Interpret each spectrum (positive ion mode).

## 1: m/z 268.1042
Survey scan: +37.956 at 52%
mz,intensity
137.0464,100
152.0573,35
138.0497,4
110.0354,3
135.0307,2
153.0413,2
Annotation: C10H14N5O4+; most likely C10H13N5O4 as [M+H]+. No structure assigned. Likely class: Purine nucleosides. Estimated probability 0.94. It comes off at 3.7 min. CE 35.
Possible structures for C10H13N5O4 [M+H]+ (probability): 2'-Deoxyguanosine, N=c1nc(O)c2ncn(C3CC(O)C(CO)O3)c2[nH]1: 14%; not listed: 86%

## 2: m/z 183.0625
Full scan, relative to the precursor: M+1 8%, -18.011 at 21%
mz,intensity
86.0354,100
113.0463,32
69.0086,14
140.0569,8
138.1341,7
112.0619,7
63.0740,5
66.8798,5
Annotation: C5H7N6O2+; most likely C5H6N6O2 as [M+H]+. No structure assigned. Estimated probability 0.95. It comes off at 3.8 min. CE 35.

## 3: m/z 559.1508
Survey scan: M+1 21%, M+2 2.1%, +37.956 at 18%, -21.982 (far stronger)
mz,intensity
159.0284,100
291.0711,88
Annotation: The ion is C20H24N8NaO10+. Estimated probability 0.99. It comes off at 3.5 min. CE 35.

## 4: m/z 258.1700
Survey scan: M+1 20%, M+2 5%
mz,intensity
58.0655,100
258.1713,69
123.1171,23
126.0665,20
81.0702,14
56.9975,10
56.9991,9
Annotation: Assigned ions: 123.1171 C9H15+, 81.0702 C6H9+, 58.0655 C3H8N+. C13H24NO4+; most likely C13H23NO4 as [M+H]+. No structure assigned. Estimated probability 0.97. It comes off at 3.9 min. CE 35.
Possible structures for C13H23NO4 [M+H]+ (probability): 4-oxo-4-(2,2,6,6-tetramethylpiperidin-4-yl)oxybutanoic acid, CC1(C)CC(OC(=O)CCC(=O)O)CC(C)(C)N1: 22%; COC(=O)CC(=O)OC1CC(C)(C)NC(C)(C)C1: 7%; not listed: 71%

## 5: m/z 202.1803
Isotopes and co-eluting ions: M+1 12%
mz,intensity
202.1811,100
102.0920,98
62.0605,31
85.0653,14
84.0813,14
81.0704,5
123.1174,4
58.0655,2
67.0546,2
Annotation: Main product ions: 102.0920 C5H12NO+, 85.0653 C5H9O+, 62.0605 C2H8NO+. Neutral formula C11H23NO2 ([M+H]+); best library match 4-Hydroxy-1-(2-hydroxyethyl)-2,2,6,6-tetramethylpiperidine, SMILES CC1(C)CC(O)CC(C)(C)N1CCO. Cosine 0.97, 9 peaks. It comes off at 3.5 min. CE 35.

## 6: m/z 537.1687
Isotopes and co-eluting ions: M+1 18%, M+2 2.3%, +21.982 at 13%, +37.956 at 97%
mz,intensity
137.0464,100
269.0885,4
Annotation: The ion is C20H25N8O10+. Estimated probability 0.99. It comes off at 3.8 min. CE 35.
Possible structures for C10H12N4O5 [2M+H]+ (probability): Inosine, O=c1nc[nH]c2c1ncn2C1OC(CO)C(O)C1O: 30%; Allopurinol riboside, OCC1OC(n2ncc3c(O)ncnc32)C(O)C1O: 5%; not listed: 65%

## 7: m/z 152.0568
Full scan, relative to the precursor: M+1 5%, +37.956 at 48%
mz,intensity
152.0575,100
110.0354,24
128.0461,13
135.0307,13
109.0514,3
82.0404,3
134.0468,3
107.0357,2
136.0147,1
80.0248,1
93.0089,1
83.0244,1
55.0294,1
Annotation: Level 2: guanine | C5H5N5O | [M+H]+ | c1(N)nc2nc[nH]c2c(=O)[nH]1. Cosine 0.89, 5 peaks. It comes off at 3.8 min. CE 35.

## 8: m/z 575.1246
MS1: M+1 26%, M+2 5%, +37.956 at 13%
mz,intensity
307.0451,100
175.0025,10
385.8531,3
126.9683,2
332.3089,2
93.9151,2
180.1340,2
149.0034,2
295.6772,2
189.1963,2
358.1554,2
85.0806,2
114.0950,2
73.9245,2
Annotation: The ion is C20H24KN8O10+. Another ion of the same compound would help confirm this. Estimated probability 0.96. It comes off at 3.8 min. CE 35.

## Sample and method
Organism or sample type: Vibrio cholerae
Mass spectrometer: Thermo Fusion Orbitrap
Method: hilic pos
Strain: N16961 background
Material: bacterial cells
Sample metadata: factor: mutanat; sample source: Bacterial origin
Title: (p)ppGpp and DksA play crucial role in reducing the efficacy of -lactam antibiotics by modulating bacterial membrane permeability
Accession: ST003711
